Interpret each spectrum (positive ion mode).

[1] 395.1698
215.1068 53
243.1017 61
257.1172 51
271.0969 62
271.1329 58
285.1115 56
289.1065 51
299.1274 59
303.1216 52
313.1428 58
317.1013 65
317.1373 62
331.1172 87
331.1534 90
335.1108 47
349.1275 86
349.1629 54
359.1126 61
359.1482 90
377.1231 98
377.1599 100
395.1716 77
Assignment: C20H27O8+; most likely C20H26O8 as [M+H]+. No structure assigned. RT 12.8 min.
Peak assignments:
395.1716 = C20H27O8+ (precursor)
377.1599 = C20H25O7+ (H2O lost)
359.1482 = C20H23O6+ (2 H2O lost)
349.1275 = C18H21O7+ (C2H6O lost)
331.1534 = C19H23O5+ (CH2O2 + H2O lost)
331.1172 = C18H19O6+ (C2H8O2 lost)
317.1013 = C17H17O6+ (C3H10O2 lost)
313.1428 = C19H21O4+ (CH6O4 lost)
299.1274 = C18H19O4+ (C2H8O4 lost)
289.1065 = C16H17O5+
285.1115 = C17H17O4+
271.1329 = C17H19O3+
257.1172 = C16H17O3+
243.1017 = C15H15O3+
215.1068 = C14H15O2+

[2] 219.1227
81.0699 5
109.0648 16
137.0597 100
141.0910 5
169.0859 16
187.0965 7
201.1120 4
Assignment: C10H19O5+; most likely C10H18O5 as [M+H]+. No structure assigned. RT 12.9 min.
Peak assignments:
187.0965 = C9H15O4+ (CH4O lost)
169.0859 = C9H13O3+ (CH6O2 lost)
141.0910 = C8H13O2+ (C2H6O3 lost)
137.0597 = C8H9O2+ (C2H10O3 lost)
109.0648 = C7H9O+
81.0699 = C6H9+

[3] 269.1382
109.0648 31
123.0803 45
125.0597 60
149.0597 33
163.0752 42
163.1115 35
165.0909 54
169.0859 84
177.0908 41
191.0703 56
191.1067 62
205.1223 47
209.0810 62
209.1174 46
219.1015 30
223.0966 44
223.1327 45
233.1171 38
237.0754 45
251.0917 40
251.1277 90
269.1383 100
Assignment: Ion formula C14H21O5+; adduct and structure open. RT 13.0 min.
Peak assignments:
269.1383 = C14H21O5+ (precursor)
251.1277 = C14H19O4+ (H2O lost)
233.1171 = C14H17O3+ (2 H2O lost)
223.1327 = C13H19O3+ (CH2O2 lost)
223.0966 = C12H15O4+ (C2H6O lost)
219.1015 = C13H15O3+ (CH6O2 lost)
209.1174 = C12H17O3+ (C2H4O2 lost)
209.0810 = C11H13O4+ (C3H8O lost)
205.1223 = C13H17O2+ (CH2O2 + H2O lost)
191.1067 = C12H15O2+ (C2H6O3 lost)
191.0703 = C11H11O3+ (C3H10O2 lost)
177.0908 = C11H13O2+ (C3H8O3 lost)
169.0859 = C9H13O3+
165.0909 = C10H13O2+
163.1115 = C11H15O+
163.0752 = C10H11O2+
149.0597 = C9H9O2+
125.0597 = C7H9O2+
123.0803 = C8H11O+
109.0648 = C7H9O+

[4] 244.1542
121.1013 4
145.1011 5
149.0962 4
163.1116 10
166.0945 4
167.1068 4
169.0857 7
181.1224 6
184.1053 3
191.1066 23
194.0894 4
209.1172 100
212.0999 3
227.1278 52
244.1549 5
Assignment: Ion formula C12H22NO4+; adduct and structure open. RT 13.1 min.
Peak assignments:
244.1549 = C12H22NO4+ (precursor)
227.1278 = C12H19O4+ (NH3 lost)
209.1172 = C12H17O3+ (H2O + NH3 lost)
191.1066 = C12H15O2+ (2 H2O + NH3 lost)
181.1224 = C11H17O2+ (CH5NO2 lost)
169.0857 = C9H13O3+ (C3H9NO lost)
167.1068 = C10H15O2+ (C2H7NO2 lost)
163.1116 = C11H15O+ (CH7NO3 lost)
145.1011 = C11H13+ (CH9NO4 lost)

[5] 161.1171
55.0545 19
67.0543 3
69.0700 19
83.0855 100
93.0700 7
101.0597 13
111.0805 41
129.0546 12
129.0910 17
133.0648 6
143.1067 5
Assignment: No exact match. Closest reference: Suberic acid, O=C(O)CCCCCCC(=O)O ([M+H-H2O]+ 157.0859), shifted by +4.0313 (+H4). 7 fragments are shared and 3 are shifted. Ion formula C8H17O3+. Treat the relationship as a lead only. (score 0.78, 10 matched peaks). RT 12.8 min.
Peak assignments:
143.1067 = C8H15O2+ (H2O lost)
111.0805 = C7H11O+ (CH6O2 lost)
93.0700 = C7H9+ (CH8O3 lost)
83.0855 = C6H11+ (C2H6O3 lost)
69.0700 = C5H9+ (C3H8O3 lost)
67.0543 = C5H7+ (C3H10O3 lost)
55.0545 = C4H7+

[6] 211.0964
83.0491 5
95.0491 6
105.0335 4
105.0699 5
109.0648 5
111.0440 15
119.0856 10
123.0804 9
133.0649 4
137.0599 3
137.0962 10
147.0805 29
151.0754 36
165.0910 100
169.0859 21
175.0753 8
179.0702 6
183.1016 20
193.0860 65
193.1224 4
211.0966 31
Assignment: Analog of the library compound (CC(C(=O)O)=C1CCC2(C)CCC(=O)C(C)C2C1=O); mass difference -54.0470, -C4H6. 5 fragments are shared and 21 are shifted. That gives C11H14O4 ([M+H]+). Treat the relationship as a lead only. RT 12.9 min.
Peak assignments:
211.0966 = C11H15O4+ (precursor)
193.0860 = C11H13O3+ (H2O lost)
183.1016 = C10H15O3+ (CO lost)
175.0753 = C11H11O2+ (2 H2O lost)
165.0910 = C10H13O2+ (CH2O2 lost)
151.0754 = C9H11O2+ (C2H4O2 lost)
147.0805 = C10H11O+ (CH2O2 + H2O lost)
137.0962 = C9H13O+ (C2H2O3 lost)
137.0599 = C8H9O2+ (C3H6O2 lost)
123.0804 = C8H11O+ (C3H4O3 lost)
119.0856 = C9H11+ (C2H4O4 lost)
109.0648 = C7H9O+
105.0699 = C8H9+
105.0335 = C7H5O+
95.0491 = C6H7O+
83.0491 = C5H7O+

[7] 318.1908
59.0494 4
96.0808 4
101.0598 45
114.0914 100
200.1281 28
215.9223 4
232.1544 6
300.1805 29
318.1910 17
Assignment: C15H28NO6+; most likely C15H27NO6 as [M+H]+. No structure assigned. RT 13.2 min.
Peak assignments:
318.1910 = C15H28NO6+ (precursor)
300.1805 = C15H26NO5+ (H2O lost)
232.1544 = C11H22NO4+ (C4H6O2 lost)
200.1281 = C10H18NO3+
114.0914 = C6H12NO+
101.0598 = C5H9O2+
59.0494 = C3H7O+

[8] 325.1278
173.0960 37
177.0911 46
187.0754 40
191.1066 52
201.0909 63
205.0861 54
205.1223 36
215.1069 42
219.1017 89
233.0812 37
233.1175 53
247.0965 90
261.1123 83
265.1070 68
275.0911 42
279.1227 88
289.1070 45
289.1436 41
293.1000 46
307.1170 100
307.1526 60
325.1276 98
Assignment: C16H21O7+; most likely C16H20O7 as [M+H]+. No structure assigned. RT 13.1 min.
Peak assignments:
325.1276 = C16H21O7+ (precursor)
307.1170 = C16H19O6+ (H2O lost)
289.1070 = C16H17O5+ (2 H2O lost)
279.1227 = C15H19O5+ (CH2O2 lost)
275.0911 = C15H15O5+ (CH6O2 lost)
265.1070 = C14H17O5+ (C2H4O2 lost)
261.1123 = C15H17O4+ (CH2O2 + H2O lost)
247.0965 = C14H15O4+ (C2H6O3 lost)
233.1175 = C14H17O3+ (C2H4O4 lost)
233.0812 = C13H13O4+ (C3H8O3 lost)
219.1017 = C13H15O3+
215.1069 = C14H15O2+
205.1223 = C13H17O2+
205.0861 = C12H13O3+
201.0909 = C13H13O2+
191.1066 = C12H15O2+
187.0754 = C12H11O2+
177.0911 = C11H13O2+
173.0960 = C12H13O+

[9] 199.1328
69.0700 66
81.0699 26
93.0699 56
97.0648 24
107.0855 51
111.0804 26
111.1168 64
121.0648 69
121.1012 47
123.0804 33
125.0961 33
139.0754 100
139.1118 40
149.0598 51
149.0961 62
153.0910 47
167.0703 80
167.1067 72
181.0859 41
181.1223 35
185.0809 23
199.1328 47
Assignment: Ion formula C11H19O3+; adduct and structure open. RT 13.2 min.
Peak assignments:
199.1328 = C11H19O3+ (precursor)
181.1223 = C11H17O2+ (H2O lost)
167.1067 = C10H15O2+ (CH4O lost)
153.0910 = C9H13O2+ (C2H6O lost)
149.0961 = C10H13O+ (CH6O2 lost)
139.1118 = C9H15O+ (C2H4O2 lost)
139.0754 = C8H11O2+ (C3H8O lost)
125.0961 = C8H13O+ (C3H6O2 lost)
123.0804 = C8H11O+ (C3H8O2 lost)
121.1012 = C9H13+ (C2H6O3 lost)
121.0648 = C8H9O+ (C3H10O2 lost)
111.1168 = C8H15+ (C3H4O3 lost)
111.0804 = C7H11O+ (C4H8O2 lost)
107.0855 = C8H11+ (C3H8O3 lost)
97.0648 = C6H9O+
93.0699 = C7H9+
81.0699 = C6H9+
69.0700 = C5H9+

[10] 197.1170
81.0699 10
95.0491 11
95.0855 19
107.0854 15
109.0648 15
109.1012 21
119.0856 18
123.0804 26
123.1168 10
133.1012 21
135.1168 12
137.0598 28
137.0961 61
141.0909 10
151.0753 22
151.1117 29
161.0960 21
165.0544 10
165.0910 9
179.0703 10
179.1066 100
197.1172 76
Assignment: Ion formula C11H17O3+; adduct and structure open. RT 13.0 min.
Peak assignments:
197.1172 = C11H17O3+ (precursor)
179.1066 = C11H15O2+ (H2O lost)
165.0910 = C10H13O2+ (CH4O lost)
161.0960 = C11H13O+ (2 H2O lost)
151.1117 = C10H15O+ (CH2O2 lost)
151.0753 = C9H11O2+ (C2H6O lost)
141.0909 = C8H13O2+ (C3H4O lost)
137.0961 = C9H13O+ (C2H4O2 lost)
137.0598 = C8H9O2+ (C3H8O lost)
135.1168 = C10H15+ (CH2O3 lost)
133.1012 = C10H13+ (CH2O2 + H2O lost)
123.1168 = C9H15+ (C2H2O3 lost)
123.0804 = C8H11O+ (C3H6O2 lost)
119.0856 = C9H11+ (C2H6O3 lost)
109.1012 = C8H13+ (C3H4O3 lost)
109.0648 = C7H9O+ (C4H8O2 lost)
107.0854 = C8H11+ (C3H6O3 lost)
95.0855 = C7H11+
95.0491 = C6H7O+
81.0699 = C6H9+

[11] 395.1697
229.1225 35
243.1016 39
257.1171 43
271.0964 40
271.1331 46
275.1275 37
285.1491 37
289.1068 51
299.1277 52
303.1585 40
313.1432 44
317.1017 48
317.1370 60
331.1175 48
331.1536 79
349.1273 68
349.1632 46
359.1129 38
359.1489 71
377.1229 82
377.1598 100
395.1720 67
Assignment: C20H27O8+; most likely C20H26O8 as [M+H]+. No structure assigned. RT 13.2 min.
Peak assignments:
395.1720 = C20H27O8+ (precursor)
377.1598 = C20H25O7+ (H2O lost)
359.1489 = C20H23O6+ (2 H2O lost)
349.1273 = C18H21O7+ (C2H6O lost)
331.1536 = C19H23O5+ (CH2O2 + H2O lost)
331.1175 = C18H19O6+ (C2H8O2 lost)
317.1017 = C17H17O6+ (C3H10O2 lost)
313.1432 = C19H21O4+ (CH6O4 lost)
303.1585 = C18H23O4+ (C2H4O4 lost)
299.1277 = C18H19O4+ (C2H8O4 lost)
289.1068 = C16H17O5+
285.1491 = C18H21O3+
275.1275 = C16H19O4+
271.1331 = C17H19O3+
257.1171 = C16H17O3+
243.1016 = C15H15O3+
229.1225 = C15H17O2+

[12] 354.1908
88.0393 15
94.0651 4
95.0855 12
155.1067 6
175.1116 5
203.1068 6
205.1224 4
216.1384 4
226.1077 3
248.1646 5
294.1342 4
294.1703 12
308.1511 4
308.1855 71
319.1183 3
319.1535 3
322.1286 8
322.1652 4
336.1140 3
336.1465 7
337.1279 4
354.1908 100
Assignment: Ion formula C18H28NO6+; adduct and structure open. RT 13.0 min.
Peak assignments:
354.1908 = C18H28NO6+ (precursor)
322.1652 = C17H24NO5+ (CH4O lost)
319.1535 = C18H23O5+ (H2O + NH3 lost)
308.1855 = C17H26NO4+ (CH2O2 lost)
294.1703 = C16H24NO4+ (C2H4O2 lost)
294.1342 = C15H20NO5+ (C3H8O lost)
248.1646 = C15H22NO2+
226.1077 = C11H16NO4+
216.1384 = C14H18NO+
205.1224 = C13H17O2+
203.1068 = C13H15O2+
175.1116 = C12H15O+
155.1067 = C9H15O2+
95.0855 = C7H11+
94.0651 = C6H8N+
88.0393 = C3H6NO2+

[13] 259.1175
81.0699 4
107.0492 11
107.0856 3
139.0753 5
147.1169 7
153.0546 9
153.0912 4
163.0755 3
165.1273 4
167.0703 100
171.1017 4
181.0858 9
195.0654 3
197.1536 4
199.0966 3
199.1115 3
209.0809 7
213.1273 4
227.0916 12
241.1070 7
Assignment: C12H19O6+; most likely C12H18O6 as [M+H]+. No structure assigned. RT 13.0 min.
Peak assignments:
241.1070 = C12H17O5+ (H2O lost)
227.0916 = C11H15O5+ (CH4O lost)
209.0809 = C11H13O4+ (CH6O2 lost)
181.0858 = C10H13O3+ (C2H6O3 lost)
167.0703 = C9H11O3+ (C3H8O3 lost)
153.0546 = C8H9O3+
147.1169 = C11H15+
139.0753 = C8H11O2+
107.0492 = C7H7O+
81.0699 = C6H9+

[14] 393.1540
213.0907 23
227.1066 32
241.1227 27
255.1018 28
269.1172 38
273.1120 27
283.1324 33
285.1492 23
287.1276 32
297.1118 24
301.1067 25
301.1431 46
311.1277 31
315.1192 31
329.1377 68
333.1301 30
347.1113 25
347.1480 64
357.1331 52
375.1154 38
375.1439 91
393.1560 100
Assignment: C20H25O8+; most likely C20H24O8 as [M+H]+. No structure assigned. RT 12.8 min.
Peak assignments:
393.1560 = C20H25O8+ (precursor)
375.1439 = C20H23O7+ (H2O lost)
357.1331 = C20H21O6+ (2 H2O lost)
329.1377 = C19H21O5+ (CH2O2 + H2O lost)
311.1277 = C19H19O4+ (CH6O4 lost)
301.1431 = C18H21O4+ (C2H4O4 lost)
301.1067 = C17H17O5+ (C3H8O3 lost)
297.1118 = C18H17O4+ (C2H8O4 lost)
287.1276 = C17H19O4+
285.1492 = C18H21O3+
283.1324 = C18H19O3+
273.1120 = C16H17O4+
269.1172 = C17H17O3+
255.1018 = C16H15O3+
241.1227 = C16H17O2+
227.1066 = C15H15O2+
213.0907 = C14H13O2+

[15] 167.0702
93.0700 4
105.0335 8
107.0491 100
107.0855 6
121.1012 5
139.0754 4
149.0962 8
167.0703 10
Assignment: Ion formula C9H11O3+; adduct and structure open. RT 13.0 min.
Peak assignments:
167.0703 = C9H11O3+ (precursor)
139.0754 = C8H11O2+ (CO lost)
107.0491 = C7H7O+ (C2H4O2 lost)
105.0335 = C7H5O+ (C2H6O2 lost)

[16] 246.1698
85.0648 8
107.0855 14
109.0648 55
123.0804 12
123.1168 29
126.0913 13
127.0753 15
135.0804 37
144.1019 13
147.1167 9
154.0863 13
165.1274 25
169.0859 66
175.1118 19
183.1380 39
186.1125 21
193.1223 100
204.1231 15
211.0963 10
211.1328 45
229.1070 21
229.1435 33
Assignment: Ion formula C12H24NO4+; adduct and structure open. RT 13.0 min.
Peak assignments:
229.1435 = C12H21O4+ (NH3 lost)
211.1328 = C12H19O3+ (H2O + NH3 lost)
204.1231 = C9H18NO4+ (C3H6 lost)
193.1223 = C12H17O2+ (2 H2O + NH3 lost)
186.1125 = C9H16NO3+ (C3H8O lost)
183.1380 = C11H19O2+ (CH5NO2 lost)
175.1118 = C12H15O+ (H9NO3 lost)
169.0859 = C9H13O3+ (C3H11NO lost)
165.1274 = C11H17O+ (CH7NO3 lost)
147.1167 = C11H15+ (CH9NO4 lost)
135.0804 = C9H11O+
127.0753 = C7H11O2+
123.1168 = C9H15+
123.0804 = C8H11O+
109.0648 = C7H9O+
107.0855 = C8H11+
85.0648 = C5H9O+

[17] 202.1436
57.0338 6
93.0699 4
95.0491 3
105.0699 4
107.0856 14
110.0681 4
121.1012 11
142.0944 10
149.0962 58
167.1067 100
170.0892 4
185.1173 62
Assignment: C10H20NO3+; most likely C10H16O3 as [M+NH4]+. No structure assigned. RT 12.9 min.
Peak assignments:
185.1173 = C10H17O3+ (NH3 lost)
167.1067 = C10H15O2+ (H2O + NH3 lost)
149.0962 = C10H13O+ (2 H2O + NH3 lost)
121.1012 = C9H13+ (CH7NO3 lost)
107.0856 = C8H11+ (C2H9NO3 lost)
93.0699 = C7H9+
57.0338 = C3H5O+
Candidates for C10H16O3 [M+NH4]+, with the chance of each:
CC(=O)CCCCC1CCC(=O)O1 (in silico) (0.17)
CC(=O)CCC1CC(=O)OC1(C)C (0.03)
6,6-dimethyl-5-(2-oxopropyl)oxan-2-one, CC(=O)CC1CCC(=O)OC1(C)C (0.03)
other (0.77)

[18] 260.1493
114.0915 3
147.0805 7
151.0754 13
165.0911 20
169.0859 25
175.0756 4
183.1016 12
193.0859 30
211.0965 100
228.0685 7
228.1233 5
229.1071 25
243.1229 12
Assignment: Ion formula C12H22NO5+; adduct and structure open. RT 12.9 min.
Peak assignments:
243.1229 = C12H19O5+ (NH3 lost)
229.1071 = C11H17O5+ (CH5N lost)
228.1233 = C11H18NO4+ (CH4O lost)
211.0965 = C11H15O4+ (CH7NO lost)
193.0859 = C11H13O3+ (CH9NO2 lost)
183.1016 = C10H15O3+ (C2H7NO2 lost)
169.0859 = C9H13O3+ (C3H9NO2 lost)
165.0911 = C10H13O2+ (C2H9NO3 lost)
151.0754 = C9H11O2+
147.0805 = C10H11O+

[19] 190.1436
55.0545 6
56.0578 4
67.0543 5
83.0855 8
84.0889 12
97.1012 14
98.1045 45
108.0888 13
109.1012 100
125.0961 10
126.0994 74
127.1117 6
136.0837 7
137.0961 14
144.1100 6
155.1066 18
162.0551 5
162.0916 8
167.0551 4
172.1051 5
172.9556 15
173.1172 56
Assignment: C9H20NO3+; most likely C9H16O3 as [M+NH4]+. No structure assigned. RT 13.1 min.
Peak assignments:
173.1172 = C9H17O3+ (NH3 lost)
155.1066 = C9H15O2+ (H2O + NH3 lost)
137.0961 = C9H13O+ (2 H2O + NH3 lost)
127.1117 = C8H15O+ (CH5NO2 lost)
125.0961 = C8H13O+ (CH7NO2 lost)
109.1012 = C8H13+ (CH7NO3 lost)
97.1012 = C7H13+ (C2H7NO3 lost)
83.0855 = C6H11+
67.0543 = C5H7+
55.0545 = C4H7+

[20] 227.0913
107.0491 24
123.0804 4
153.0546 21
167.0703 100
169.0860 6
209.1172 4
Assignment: Ion formula C11H15O5+; adduct and structure open. RT 13.0 min.
Peak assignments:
169.0860 = C9H13O3+ (C2H2O2 lost)
167.0703 = C9H11O3+ (C2H4O2 lost)
153.0546 = C8H9O3+ (C3H6O2 lost)
107.0491 = C7H7O+

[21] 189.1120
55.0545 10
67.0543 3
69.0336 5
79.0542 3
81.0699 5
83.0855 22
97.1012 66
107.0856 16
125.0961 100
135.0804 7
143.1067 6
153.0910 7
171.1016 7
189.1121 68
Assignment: C9H17O4+; most likely C9H16O4 as [M+H]+. No structure assigned. Class: Fatty Acyls. RT 13.1 min.
Peak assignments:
189.1121 = C9H17O4+ (precursor)
171.1016 = C9H15O3+ (H2O lost)
153.0910 = C9H13O2+ (2 H2O lost)
143.1067 = C8H15O2+ (CH2O2 lost)
135.0804 = C9H11O+ (3 H2O lost)
125.0961 = C8H13O+ (CH2O2 + H2O lost)
107.0856 = C8H11+ (CH6O4 lost)
97.1012 = C7H13+ (C2H4O4 lost)
83.0855 = C6H11+
81.0699 = C6H9+
69.0336 = C4H5O+
55.0545 = C4H7+
Candidates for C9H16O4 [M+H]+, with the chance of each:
Azelaic acid, O=C(O)CCCCCCCC(=O)O (0.26)
3-ethylheptanedioic acid, CCC(CCCC(=O)O)CC(=O)O (0.03)
3,4-dimethylheptanedioic acid, CC(CCC(=O)O)C(C)CC(=O)O (0.03)
other (0.68)

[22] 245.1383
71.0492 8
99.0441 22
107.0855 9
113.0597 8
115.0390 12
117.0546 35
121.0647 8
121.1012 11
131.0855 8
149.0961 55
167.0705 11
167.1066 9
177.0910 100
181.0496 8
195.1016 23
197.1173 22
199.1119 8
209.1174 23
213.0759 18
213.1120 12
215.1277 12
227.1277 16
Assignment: C12H21O5+; most likely C12H20O5 as [M+H]+. No structure assigned. RT 12.8 min.
Peak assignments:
227.1277 = C12H19O4+ (H2O lost)
215.1277 = C11H19O4+ (CH2O lost)
213.1120 = C11H17O4+ (CH4O lost)
209.1174 = C12H17O3+ (2 H2O lost)
197.1173 = C11H17O3+ (CH4O2 lost)
195.1016 = C11H15O3+ (CH6O2 lost)
177.0910 = C11H13O2+ (CH8O3 lost)
167.1066 = C10H15O2+ (C2H6O3 lost)
167.0705 = C9H11O3+ (C3H10O2 lost)
149.0961 = C10H13O+ (C2H8O4 lost)
131.0855 = C10H11+
121.1012 = C9H13+
121.0647 = C8H9O+
117.0546 = C5H9O3+
115.0390 = C5H7O3+
113.0597 = C6H9O2+
107.0855 = C8H11+
99.0441 = C5H7O2+
71.0492 = C4H7O+

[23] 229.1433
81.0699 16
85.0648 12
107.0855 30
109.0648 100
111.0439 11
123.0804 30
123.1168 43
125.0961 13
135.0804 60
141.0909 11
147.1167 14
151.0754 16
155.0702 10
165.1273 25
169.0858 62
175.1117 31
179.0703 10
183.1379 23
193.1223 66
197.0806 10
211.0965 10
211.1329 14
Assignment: Ion formula C12H21O4+; adduct and structure open. RT 13.0 min.
Peak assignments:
211.1329 = C12H19O3+ (H2O lost)
193.1223 = C12H17O2+ (2 H2O lost)
183.1379 = C11H19O2+ (CH2O2 lost)
175.1117 = C12H15O+ (3 H2O lost)
169.0858 = C9H13O3+ (C3H8O lost)
165.1273 = C11H17O+ (CH2O2 + H2O lost)
155.0702 = C8H11O3+ (C4H10O lost)
151.0754 = C9H11O2+ (C3H10O2 lost)
147.1167 = C11H15+ (CH6O4 lost)
141.0909 = C8H13O2+ (C4H8O2 lost)
135.0804 = C9H11O+ (C3H10O3 lost)
125.0961 = C8H13O+
123.1168 = C9H15+
123.0804 = C8H11O+
111.0439 = C6H7O2+
109.0648 = C7H9O+
107.0855 = C8H11+
85.0648 = C5H9O+
81.0699 = C6H9+

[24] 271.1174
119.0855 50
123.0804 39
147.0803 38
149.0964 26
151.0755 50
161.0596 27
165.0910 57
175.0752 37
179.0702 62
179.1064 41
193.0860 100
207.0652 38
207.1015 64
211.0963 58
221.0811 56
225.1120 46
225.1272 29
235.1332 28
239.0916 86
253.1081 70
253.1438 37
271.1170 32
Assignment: Ion formula C13H19O6+; adduct and structure open. RT 13.0 min.
Peak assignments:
271.1170 = C13H19O6+ (precursor)
253.1081 = C13H17O5+ (H2O lost)
239.0916 = C12H15O5+ (CH4O lost)
225.1120 = C12H17O4+ (CH2O2 lost)
221.0811 = C12H13O4+ (CH6O2 lost)
211.0963 = C11H15O4+ (C2H4O2 lost)
207.1015 = C12H15O3+ (CH2O2 + H2O lost)
207.0652 = C11H11O4+ (C2H8O2 lost)
193.0860 = C11H13O3+ (C2H6O3 lost)
179.1064 = C11H15O2+ (C2H4O4 lost)
179.0702 = C10H11O3+ (C3H8O3 lost)
175.0752 = C11H11O2+ (C2H8O4 lost)
165.0910 = C10H13O2+
161.0596 = C10H9O2+
151.0755 = C9H11O2+
149.0964 = C10H13O+
147.0803 = C10H11O+
123.0804 = C8H11O+
119.0855 = C9H11+

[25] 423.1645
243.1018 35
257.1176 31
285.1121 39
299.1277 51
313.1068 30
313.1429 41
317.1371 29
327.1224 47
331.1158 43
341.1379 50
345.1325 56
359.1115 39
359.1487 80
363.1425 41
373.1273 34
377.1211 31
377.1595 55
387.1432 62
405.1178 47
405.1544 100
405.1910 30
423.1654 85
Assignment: C21H27O9+; most likely C21H26O9 as [M+H]+. No structure assigned. RT 13.2 min.
Peak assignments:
423.1654 = C21H27O9+ (precursor)
405.1544 = C21H25O8+ (H2O lost)
387.1432 = C21H23O7+ (2 H2O lost)
377.1595 = C20H25O7+ (CH2O2 lost)
373.1273 = C20H21O7+ (CH6O2 lost)
359.1487 = C20H23O6+ (CH2O2 + H2O lost)
345.1325 = C19H21O6+ (C2H6O3 lost)
341.1379 = C20H21O5+ (CH6O4 lost)
327.1224 = C19H19O5+ (C2H8O4 lost)
313.1429 = C19H21O4+
313.1068 = C18H17O5+
299.1277 = C18H19O4+
285.1121 = C17H17O4+
257.1176 = C16H17O3+
243.1018 = C15H15O3+

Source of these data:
Source given for the study: environmental samples
Extract: PPL solid-phase extraction
Material: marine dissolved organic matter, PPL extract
Method: laboratory 24
Study: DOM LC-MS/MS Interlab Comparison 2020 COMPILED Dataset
